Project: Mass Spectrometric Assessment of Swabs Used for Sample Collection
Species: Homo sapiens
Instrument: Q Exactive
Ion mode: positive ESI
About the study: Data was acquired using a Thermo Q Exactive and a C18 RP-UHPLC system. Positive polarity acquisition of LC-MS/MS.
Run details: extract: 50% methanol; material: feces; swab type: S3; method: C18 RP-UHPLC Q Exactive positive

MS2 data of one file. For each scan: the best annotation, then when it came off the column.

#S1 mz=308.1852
93.0708:11 | 99.0450:14 | 109.0658:15 | 123.0811:6 |
125.0608:6 | 125.0967:9 | 145.1022:11 | 150.0553:29 (C8H8NO2+) |
152.0578:18 | 167.0708:11 | 185.1368:7 | 198.0922:16 |
206.1180:79 (C12H16NO2+) | 216.1753:14 | 251.1257:12 | 262.1805:64 (C16H24NO2+ (CH2O2 lost)) |
272.1646:13 | 290.1754:613 (C17H24NO3+ (H2O lost)) | 291.1523:12 | 291.1827:43 |
308.1857:1000 (precursor)
Ion C17H26NO4+, likely [M+H]+ of C17H25NO4; structure open. Confidence 0.88. Elutes at 2.9 min.

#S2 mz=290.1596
76.0398:80 (C2H6NO2+) | 84.0446:106 (C4H6NO+) | 86.0239:125 (C3H4NO2+) | 109.1014:104 (C8H13+) |
123.0443:274 (C7H7O2+) | 130.0501:1000 (C5H8NO3+) | 132.0291:207 (C4H6NO4+) | 139.0391:542 (C7H7O3+) |
147.0446:124 (C9H7O2+) | 170.0966:204 (C12H12N+) | 176.0557:335 (C6H10NO5+) | 180.0812:89 |
184.1334:438 (C10H18NO2+) | 210.0910:71 | 212.1286:151 (C11H18NO3+ (C2H6O3 lost)) | 216.1022:346 |
217.1057:94 | 230.1390:878 (C11H20NO4+ (C2H4O2 lost)) | 244.1546:117 (C12H22NO4+ (CH2O2 lost)) | 272.0930:160 |
274.1085:71 | 275.1156:90
Ion C13H24NO6+, likely [M+H]+ of C13H23NO6; structure open. Class: Carboxylic acids and derivatives. Confidence 0.92. Elutes at 2.3 min.

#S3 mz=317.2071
70.0654:69 (C4H8N+) | 84.0811:1000 (C5H10N+) | 98.0966:109 (C6H12N+) | 128.0709:608 (C6H10NO2+) |
130.0865:556 (C6H12NO2+) | 142.0867:63 (C7H12NO2+) | 159.0653:108 (C7H11O4+) | 203.1035:317 (C8H15N2O4+) |
216.1236:377 (C10H18NO4+) | 238.8898:59 | 317.2109:332 (precursor)
Ion C15H29N2O5+, likely [M+H]+ of C15H28N2O5; structure open. Class: Carboxylic acids and derivatives. Confidence 0.87. Elutes at 1.2 min.

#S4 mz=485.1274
87.9938:20 | 140.0683:30 | 143.0110:89 (C7H4NaO2+) | 185.0427:26 |
203.0531:1000 (C6H12NaO6+) | 296.1573:23 | 323.0745:242 (C13H16NaO8+) | 398.4351:21 |
423.2020:23 | 485.1275:752 (precursor)
Ion C19H26NaO13+, likely [M+Na]+ of C19H26O13; structure open. Confidence 0.96. Elutes at 0.6 min.
Chance of each structure for C19H26O13 [M+Na]+: O=C(OCC1OC(OC2(CO)OC(CO)C(O)C2O)C(O)C(O)C1O)c1ccccc1O, p=0.10; O=C(OCC1OC(OC2(CO)OC(CO)C(O)C2O)C(O)C(O)C1O)c1ccc(O)cc1, p=0.06; something else, p=0.84

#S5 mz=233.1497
56.0500:90 (C3H6N+) | 56.9653:13 | 58.0658:15 | 72.0814:11 |
74.0604:1000 (C3H8NO+) | 84.0446:17 | 84.9601:11 | 85.0286:24 |
86.0967:234 (C5H12N+) | 87.1001:18 | 95.0859:18 | 101.0714:22 |
118.0939:11 | 132.1022:232 (C6H14NO2+) | 161.0615:11 | 187.1447:150 (C9H19N2O2+ (CH2O2 lost)) |
215.0590:21 | 215.0896:605 | 215.1097:25 | 215.1406:53 |
216.0909:23 | 233.1494:106 (precursor)
Ion C10H21N2O4+, likely [M+H]+ of C10H20N2O4; structure open. Class: Carboxylic acids and derivatives. Confidence 0.99. Elutes at 0.6 min.
Chance of each structure for C10H20N2O4 [M+H]+: Threonylleucine, CC(C)CC(NC(=O)C(N)C(C)O)C(=O)O, p=0.20; Thr-Ile, CCC(C)C(NC(=O)C(N)C(C)O)C(=O)O, p=0.04; something else, p=0.76

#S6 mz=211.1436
55.0551:19 | 75.9069:16 | 81.0701:25 | 91.0546:19 |
95.0491:35 (C6H7O+) | 109.0655:22 | 123.0444:21 | 123.0803:26 |
147.0807:25 | 147.0923:18 | 151.0762:28 | 153.0542:23 |
165.1392:88 (C10H17N2+ (CH2O2 lost)) | 167.0702:26 | 168.0925:24 | 188.9242:22 |
193.0851:33 | 193.1340:853 (C11H17N2O+ (H2O lost)) | 193.9302:79 | 194.1380:17 |
211.1448:1000 (precursor)
Ion C11H19N2O2+, likely [M+H]+ of C11H18N2O2; structure open. Confidence 0.90. Elutes at 1.6 min.
Chance of each structure for C11H18N2O2 [M+H]+: 8-(1H-imidazol-5-yl)octanoic acid, O=C(O)CCCCCCCc1cnc[nH]1, p=0.49; something else, p=0.51

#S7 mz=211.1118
69.0339:142 (C4H5O+) | 93.0700:65 (C7H9+) | 95.0493:136 (C6H7O+) | 99.0442:151 |
109.0650:63 (C7H9O+) | 123.0442:116 | 123.0806:85 (C8H11O+ (C7H4 lost)) | 135.0808:58 (C9H11O+ (C6H4 lost)) |
151.1121:67 | 153.0912:130 | 155.0857:148 (C12H11+ (C3H4O lost)) | 167.0852:77 (C13H11+ (C2H4O lost)) |
168.0928:162 (C13H12+•) | 178.0779:56 (C14H10+•) | 179.0341:133 | 181.0655:83 (C13H9O+ (C2H6 lost)) |
183.1171:245 (C14H15+ (CO lost)) | 193.0862:144 | 193.1021:289 (C15H13+ (H2O lost)) | 193.1226:65 |
196.0885:291 (C14H12O+•) | 211.1127:1000 (precursor)
The ion is C15H15O+. Confidence 1.00. Elutes at 2.6 min.

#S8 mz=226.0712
55.0548:289 (C4H7+) | 59.0496:51 (C3H7O+) | 70.0655:46 (C4H8N+) | 83.0493:144 (C5H7O+) |
84.0446:62 (C4H6NO+) | 87.0442:230 (C4H7O2+) | 96.0445:85 (C5H6NO+) | 97.0285:46 (C5H5O2+) |
101.0598:598 (C5H9O2+) | 108.0445:482 (C6H6NO+) | 112.0394:48 (C5H6NO2+) | 116.0708:77 |
126.0551:1000 (C6H8NO2+) | 130.0500:45 (C5H8NO3+ (C5H4O2 lost)) | 140.0343:593 (C6H6NO3+ (C4H6O2 lost)) | 167.0704:173 (C9H11O3+ (CHNO2 lost)) |
177.0549:54 | 180.0654:53 (C9H10NO3+ (CH2O2 lost)) | 182.0813:49 (C9H12NO3+ (CO2 lost)) | 208.0605:112 (C10H10NO4+ (H2O lost)) |
208.0965:163 | 226.0730:226 (precursor)
The ion is C10H12NO5+. Confidence 0.99. Elutes at 0.3 min.

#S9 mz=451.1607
95.0494:71 (C6H7O+) | 99.0444:60 (C5H7O2+) | 107.0494:66 (C7H7O+) | 109.0651:64 (C7H9O+) |
123.0439:78 (C7H7O2+) | 125.0961:54 (C8H13O+) | 133.0651:58 (C9H9O+) | 137.0599:402 (C8H9O2+) |
151.0388:160 (C8H7O3+) | 153.0549:540 (C8H9O3+) | 155.0706:225 (C8H11O3+) | 165.0546:224 (C9H9O3+) |
167.0704:179 (C9H11O3+) | 180.0785:220 (C10H12O3+•) | 181.0500:1000 (C9H9O4+) | 193.0499:67 (C10H9O4+) |
197.0820:66 (C10H13O4+) | 207.0661:147 (C11H11O4+) | 208.0741:824 (C11H12O4+•) | 225.0768:601 (C11H13O5+) |
226.0843:394 (C11H14O5+•) | 227.0912:70 (C11H15O5+)
The ion is C22H27O10+. Class: Organooxygen compounds. Confidence 0.99. Elutes at 3.3 min.

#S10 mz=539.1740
70.0657:18 | 81.0337:19 (C5H5O+) | 84.0446:26 | 86.0966:33 |
120.0810:26 | 130.0500:27 | 147.0769:69 | 177.0528:17 (C8H10NaO3+) |
185.0428:109 (C6H10NaO5+) | 230.7972:16 | 232.0728:18 | 233.0793:105 (C11H14NaO4+) |
267.0842:86 (C11H16NaO6+) | 307.2813:14 | 329.0847:368 (C12H18NaO9+) | 330.0869:18 |
395.1299:30 | 477.1753:162 (C22H30NaO10+ (CH2O3 lost)) | 479.1539:25 (C21H28NaO11+ (C2H4O2 lost)) | 521.2695:23 |
536.4568:17 | 539.1741:1000 (precursor)
Ion C23H32NaO13+, likely [M+Na]+ of C23H32O13; structure open. Class: Saccharolipids. Confidence 0.96. Elutes at 3.2 min.
Chance of each structure for C23H32O13 [M+Na]+: COc1cc(C=CCO)cc(OC)c1OC1OC(COC(=O)CC(C)(O)CC(=O)O)C(O)C(O)C1O, p=0.44; COC(=O)CCc1ccc(OC)cc1OC1OC(COC(=O)CC(C)(O)CC(=O)O)C(O)C(O)C1O, p=0.05; something else, p=0.51

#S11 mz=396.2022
95.0851:53 (C7H11+) | 109.0650:58 (C7H9O+) | 109.1014:93 (C8H13+) | 125.0962:79 (C8H13O+) |
133.0283:45 (C8H5O2+) | 137.0599:131 (C8H9O2+) | 154.1228:198 (C9H16NO+) | 155.1066:42 (C9H15O2+) |
165.0549:170 (C9H9O3+) | 167.0705:67 (C9H11O3+) | 172.1334:324 (C9H18NO2+) | 179.0704:73 (C10H11O3+) |
180.0414:65 (C9H8O4+•) | 193.0497:371 (C10H9O4+) | 195.0655:91 (C10H11O4+) | 197.0807:68 (C10H13O4+) |
206.0819:57 (C11H12NO3+) | 207.0655:152 (C11H11O4+) | 224.0919:95 (C11H14NO4+) | 225.0764:132 (C11H13O5+) |
366.1915:74 (C19H28NO6+ (CH2O lost)) | 396.2019:1000 (precursor)
Ion C20H30NO7+; neutral C20H29NO7, RDBE 7; structure open. Elutes at 3.8 min.

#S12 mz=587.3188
70.0655:377 (C4H8N+) | 71.0645:51 | 72.0812:76 (C4H10N+) | 84.0446:101 (C4H6NO+) |
86.0966:106 (C5H12N+) | 101.0711:271 (C4H9N2O+) | 116.0708:215 (C5H10NO2+) | 120.0807:185 (C8H10N+) |
213.1237:1000 (C10H17N2O3+) | 219.1499:95 (C13H19N2O+)
The ion is C29H43N6O7+. Class: Polypeptides. Confidence 0.99. Elutes at 2.6 min.

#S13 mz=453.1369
70.0653:10 | 86.0964:13 | 203.0532:26 | 285.0948:142 (C11H18NaO7+) |
287.0734:125 (C10H16NaO8+) | 313.1180:23 | 329.0844:23 | 347.0956:1000 (C12H20NaO10+) |
348.0991:74 | 453.1376:478 (precursor)
Ion C19H26NaO11+, likely [M+Na]+ of C19H26O11; structure open. Confidence 0.99. Elutes at 2.7 min.

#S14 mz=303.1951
81.0700:377 (C6H9+) | 93.0701:66 (C7H9+) | 95.0857:154 (C7H11+) | 97.0650:143 (C6H9O+) |
99.0443:124 (C5H7O2+) | 105.0699:133 (C8H9+) | 107.0858:138 (C8H11+) | 109.0651:67 (C7H9O+) |
119.0860:127 (C9H11+) | 123.0442:66 (C7H7O2+) | 133.1015:128 (C10H13+) | 137.0597:124 (C8H9O2+) |
145.1013:68 (C11H13+) | 175.1123:107 (C12H15O+) | 180.1019:181 | 182.1177:115 |
183.1160:99 | 239.1799:191 (C18H23+ (CH2O2 + H2O lost)) | 257.1908:240 (C18H25O+ (CH2O2 lost)) | 267.1748:123 (C19H23O+ (2 H2O lost)) |
285.1854:451 (C19H25O2+ (H2O lost)) | 303.1972:1000 (precursor)
The ion is best explained as C19H27O3+. Elutes at 3.9 min.

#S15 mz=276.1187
70.0654:56 (C4H8N+) | 84.0446:78 (C4H6NO+) | 84.0809:197 (C5H10N+) | 85.0286:58 (C4H5O2+) |
86.0966:47 (C5H12N+) | 90.0550:58 (C3H8NO2+) | 95.0604:92 (C5H7N2+) | 98.0602:53 (C5H8NO+) |
113.0710:998 (C5H9N2O+) | 114.0666:66 (C4H8N3O+) | 114.0746:91 | 130.0500:54 (C5H8NO3+) |
130.0865:58 (C6H12NO2+) | 132.0768:161 (C4H10N3O2+) | 155.0193:54 | 170.0563:96 (C6H8N3O3+) |
186.0881:86 (C7H12N3O3+ (C3H6O3 lost)) | 230.1383:68 | 240.1005:48 | 258.1084:137 (C10H16N3O5+ (H2O lost)) |
258.1348:101 | 276.1191:1000 (precursor)
Tentative composition C10H18N3O6+. Confidence 0.63. Elutes at 0.3 min.

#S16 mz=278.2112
67.0546:51 (C5H7+) | 81.0700:74 (C6H9+) | 93.0699:100 (C7H9+) | 95.0493:55 (C6H7O+) |
95.0857:81 (C7H11+) | 105.0697:66 (C8H9+) | 107.0855:93 (C8H11+) | 109.0649:202 (C7H9O+) |
109.1012:76 (C8H13+) | 111.0803:62 (C7H11O+) | 119.0856:81 (C9H11+) | 121.1011:65 (C9H13+) |
123.0801:53 (C8H11O+) | 127.1117:77 (C8H15O+) | 133.1011:62 (C10H13+) | 135.1166:63 (C10H15+) |
147.1167:76 (C11H15+) | 149.0962:59 (C10H13O+) | 175.1119:76 (C12H15O+) | 259.1691:50 |
260.2008:392 (C17H26NO+ (H2O lost)) | 278.2112:1000 (precursor)
The ion is C17H28NO2+. Confidence 0.99. Elutes at 3.9 min.

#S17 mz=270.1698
69.0338:70 (C4H5O+) | 81.0701:170 (C6H9+) | 98.0966:78 (C6H12N+) | 99.0805:190 (C6H11O+) |
101.0599:132 (C5H9O2+) | 109.0650:394 (C7H9O+) | 125.0600:334 (C7H9O2+) | 125.0964:400 (C8H13O+) |
126.0632:73 | 126.0915:289 (C7H12NO+) | 127.0758:165 (C7H11O2+) | 144.1020:183 (C7H14NO2+) |
152.1071:137 (C9H14NO+) | 165.0698:121 | 183.0810:132 | 194.1180:108 (C11H16NO2+ (C3H8O2 lost)) |
209.1171:86 (C12H17O3+ (C2H7NO lost)) | 211.0763:117 | 229.0746:291 | 251.1277:75 |
252.1597:212 (C14H22NO3+ (H2O lost)) | 270.1704:1000 (precursor)
The ion is C14H24NO4+. Confidence 0.93. Elutes at 3.2 min.

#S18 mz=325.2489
71.0495:57 (C4H7O+) | 81.0701:50 (C6H9+) | 93.0701:41 (C7H9+) | 95.0492:43 (C6H7O+) |
95.0858:48 (C7H11+) | 105.0702:48 (C8H9+) | 107.0856:38 (C8H11+) | 109.1013:40 (C8H13+) |
123.0807:45 (C8H11O+) | 125.0962:50 (C8H13O+) | 127.1120:45 (C8H15O+) | 135.0805:38 (C9H11O+) |
137.0963:38 (C9H13O+) | 177.1396:79 (C11H17N2+) | 181.0497:126 | 223.1449:51 (C12H19N2O2+) |
289.1800:46 | 289.2274:329 (C18H29N2O+ (2 H2O lost)) | 306.2066:83 | 307.2380:767 (C18H31N2O2+ (H2O lost)) |
308.2432:52 | 325.2492:1000 (precursor)
Ion C18H33N2O3+, likely [M+H]+ of C18H32N2O3; structure open. Confidence 0.75. Elutes at 3.8 min.

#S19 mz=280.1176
70.0656:117 (C4H8N+) | 81.0338:117 (C5H5O+) | 85.0286:147 (C4H5O2+) | 87.0316:167 |
91.0542:134 (C7H7+) | 101.0601:101 (C5H9O2+) | 120.0810:726 (C8H10N+) | 123.0443:174 (C7H7O2+) |
130.0657:120 (C9H8N+) | 131.0580:273 | 132.0813:309 (C9H10N+) | 144.0816:136 (C10H10N+) |
163.0283:77 | 166.0869:87 (C9H12NO2+) | 198.0919:120 (C13H12NO+ (CH6O4 lost)) | 207.0530:118 (C10H9NO4+•) |
216.1025:132 (C13H14NO2+ (CH2O2 + H2O lost)) | 233.0696:217 | 234.1127:1000 (C13H16NO3+ (CH2O2 lost)) | 262.1077:450 (C14H16NO4+ (H2O lost)) |
263.1405:91 | 280.1191:780 (precursor)
The ion is C14H18NO5+. Class: Carboxylic acids and derivatives. Confidence 0.99. Elutes at 0.5 min.
